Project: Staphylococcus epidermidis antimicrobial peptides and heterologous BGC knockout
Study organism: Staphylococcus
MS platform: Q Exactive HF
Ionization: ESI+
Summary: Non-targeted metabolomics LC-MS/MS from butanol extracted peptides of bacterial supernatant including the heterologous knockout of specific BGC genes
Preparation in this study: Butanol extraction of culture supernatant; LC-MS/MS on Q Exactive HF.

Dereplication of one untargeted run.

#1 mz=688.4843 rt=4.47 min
BIG PEAKS, above 50% of base peak: m/z 59.050 [C3H7O+]
MID-SIZE PEAKS, 10-50%: m/z 117.091 [C6H13O2+],131.071 [C6H11O3+]
SMALL PEAKS, below 10%: m/z 103.076 [C5H11O2+],217.246
-> Ion C33H70NO13+, likely [M+NH4]+ of C33H66O13; structure open. Class: Organooxygen compounds. (p = 0.95).
Ranked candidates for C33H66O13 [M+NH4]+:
  CC(O)COC(C)COC(C)COC(C)COC(C)COC(C)COC(C)COC(C)COC(C)COC(C)COC(C)C(=O)O (in silico) 0.10
  CC(O)COC(C)COC(C)COC(C)COC(C)COC(C)COC(C)COC(C)COC(C)COC(C)COCCC(=O)O 0.08
  other 0.82

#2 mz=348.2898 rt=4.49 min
BIG PEAKS, above 50% of base peak: m/z 348.289 [precursor]
MID-SIZE PEAKS, 10-50%: m/z 234.222 [C16H28N+]
SMALL PEAKS, below 10%: m/z 59.012,289.353,302.247,303.338
-> Ion formula C22H38NO2+; adduct and structure open. (p = 0.99)

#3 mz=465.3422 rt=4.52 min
BIG PEAKS, above 50% of base peak: m/z 57.034 [C3H5O+]
MID-SIZE PEAKS, 10-50%: m/z 59.050 [C3H7O+],99.081 [C6H11O+],115.076 [C6H11O2+],157.122 [C9H17O2+]
SMALL PEAKS, below 10%: m/z 81.070 [C6H9+],117.091 [C6H13O2+],217.878
-> Ion formula C24H49O8+; adduct and structure open. Class: Organooxygen compounds. (p = 0.99)

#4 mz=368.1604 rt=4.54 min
BIG PEAKS, above 50% of base peak: m/z 227.081 [C13H11N2O2+],255.076 [C14H11N2O3+]
MID-SIZE PEAKS, 10-50%: m/z 241.134 [C15H17N2O+],269.127,322.154
SMALL PEAKS, below 10%: m/z 181.075,219.077 [C11H11N2O3+]
-> Ion C20H22N3O4+, likely [M+H]+ of C20H21N3O4; structure open. (p = 0.98).
Ranked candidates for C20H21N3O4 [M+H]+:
  CC(=O)c1nc(C(=O)NC(CC(C)C)C(=O)O)cc2c1[nH]c1ccccc12 (in silico) 0.09
  CCC(C)C(NC(=O)c1cc2c([nH]c3ccccc32)c(C(C)=O)n1)C(=O)O (in silico) 0.03
  other 0.88

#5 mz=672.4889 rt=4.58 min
BIG PEAKS, above 50% of base peak: m/z 59.050 [C3H7O+]
MID-SIZE PEAKS, 10-50%: m/z 115.076 [C6H11O2+],117.091 [C6H13O2+]
SMALL PEAKS, below 10%: m/z 57.034 [C3H5O+]
-> Ion C33H70NO12+, likely [M+NH4]+ of C33H66O12; structure open. (p = 0.97).
Ranked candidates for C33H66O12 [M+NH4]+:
  CC(O)COC(C)COC(C)COC(C)COC(C)COC(C)COC(C)COC(C)COC(C)COC(C)COCC1CO1 (in silico) 0.08
  CC(CO)OCC(C)OCC(C)OCC(C)OCC(C)OCC(C)OCC(C)OCC(C)OCC(C)OCC(C)OCC1CO1 (in silico) 0.03
  other 0.89

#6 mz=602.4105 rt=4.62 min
BIG PEAKS, above 50% of base peak: m/z 89.060 [C4H9O2+],103.039 [C4H7O3+]
MID-SIZE PEAKS, 10-50%: m/z 57.071 [C4H9+],59.050 [C3H7O+],71.086 [C5H11+],87.045 [C4H7O2+],101.060 [C5H9O2+],133.086 [C6H13O3+],217.182 [C15H23N+•]
SMALL PEAKS, below 10%: m/z 73.066 [C4H9O+],103.076 [C5H11O2+],117.091 [C6H13O2+],147.066 [C6H11O4+],157.159 [C10H21O+],163.098 [C7H15O4+],201.982,303.338,346.055
-> Ion formula C28H60NO12+; adduct and structure open. (p = 1.00)

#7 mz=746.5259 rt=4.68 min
BIG PEAKS, above 50% of base peak: m/z 59.050 [C3H7O+]
MID-SIZE PEAKS, 10-50%: m/z 117.091 [C6H13O2+],131.070 [C6H11O3+],216.965
SMALL PEAKS, below 10%: m/z 103.076 [C5H11O2+]
-> Ion C36H76NO14+, likely [M+NH4]+ of C36H72O14; structure open. Class: Organooxygen compounds. (p = 0.91).
Ranked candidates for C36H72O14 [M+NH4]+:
  CC(O)COC(C)COC(C)COC(C)COC(C)COC(C)COC(C)COC(C)COC(C)COC(C)COC(C)COCCC(=O)O 0.15
  other 0.85

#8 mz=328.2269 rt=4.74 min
BIG PEAKS, above 50% of base peak: m/z 328.227 [precursor]
MID-SIZE PEAKS, 10-50%: m/z 93.070 [C7H9+],107.086 [C8H11+],121.101 [C9H13+],136.112 [C9H14N+],150.128 [C10H16N+],163.148 [C12H19+],164.143 [C11H18N+],179.167,282.222 [C20H28N+],286.180 [C18H24NO2+]
SMALL PEAKS, below 10%: m/z 79.055 [C6H7+],91.055 [C7H7+],103.055 [C8H7+],105.070 [C8H9+],120.081 [C8H10N+],131.049 [C9H7O+],135.117 [C10H15+],137.120,178.158,208.133 [C12H18NO2+],240.174
-> Ion C21H30NO2+, likely [M+H]+ of C21H29NO2; structure open. (p = 0.88)

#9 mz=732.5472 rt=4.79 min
BIG PEAKS, above 50% of base peak: m/z 59.050 [C3H7O+]
MID-SIZE PEAKS, 10-50%: m/z 57.034 [C3H5O+],117.091 [C6H13O2+]
SMALL PEAKS, below 10%: m/z 101.096 [C6H13O+],115.076 [C6H11O2+]
-> Best structure, with high confidence: PPG (12), CC(O)COC(C)COC(C)COC(C)COC(C)COC(C)COC(C)COC(C)COC(C)COC(C)COC(C)COC(C)CO (C36H74O13, [M+NH4]+). Class: Organooxygen compounds. (p = 0.95).
Ranked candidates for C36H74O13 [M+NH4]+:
  PPG (12), CC(O)COC(C)COC(C)COC(C)COC(C)COC(C)COC(C)COC(C)COC(C)COC(C)COC(C)COC(C)CO 0.95
  other 0.05

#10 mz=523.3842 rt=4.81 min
BIG PEAKS, above 50% of base peak: m/z 57.034 [C3H5O+]
MID-SIZE PEAKS, 10-50%: m/z 59.050 [C3H7O+],99.081 [C6H11O+],115.076 [C6H11O2+],157.122 [C9H17O2+]
SMALL PEAKS, below 10%: m/z 81.070 [C6H9+]
-> Ion formula C27H55O9+; adduct and structure open. Class: Organooxygen compounds. (p = 0.94)

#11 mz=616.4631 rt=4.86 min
BIG PEAKS, above 50% of base peak: m/z 89.060 [C4H9O2+]
MID-SIZE PEAKS, 10-50%: m/z 57.071 [C4H9+],59.050 [C3H7O+],71.086 [C5H11+],83.086 [C6H11+],85.102 [C6H13+],87.045 [C4H7O2+],133.086 [C6H13O3+]
SMALL PEAKS, below 10%: m/z 73.065 [C4H9O+],99.117 [C7H15+],117.091 [C6H13O2+],141.164,177.113 [C8H17O4+],303.334
-> Level 3: related to the [M+NH4]+ ion of Polidocanol, CCCCCCCCCCCCOCCOCCOCCOCCOCCOCCOCCOCCOCCO, with +O (+15.9949 Da). Ion C30H66NO11+, neutral C30H62O11. Suggests an extra oxygen (hydroxylated or oxidized form). The link is tentative.

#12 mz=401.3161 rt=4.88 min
BIG PEAKS, above 50% of base peak: m/z 401.317 [precursor]
MID-SIZE PEAKS, 10-50%: m/z 189.139 [C12H17N2+],287.248 [C19H31N2+]
SMALL PEAKS, below 10%: m/z 69.070 [C5H9+],161.107 [C10H13N2+],175.124 [C11H15N2+],188.132,201.139 [C13H17N2+],215.154 [C14H19N2+],229.170 [C15H21N2+],243.185,248.289,257.201 [C17H25N2+],271.216,275.175 [C16H23N2O2+],286.242,303.209,303.327,355.312 [C24H39N2+]
-> Ion C25H41N2O2+, likely [M+H]+ of C25H40N2O2; structure open. (p = 0.71)
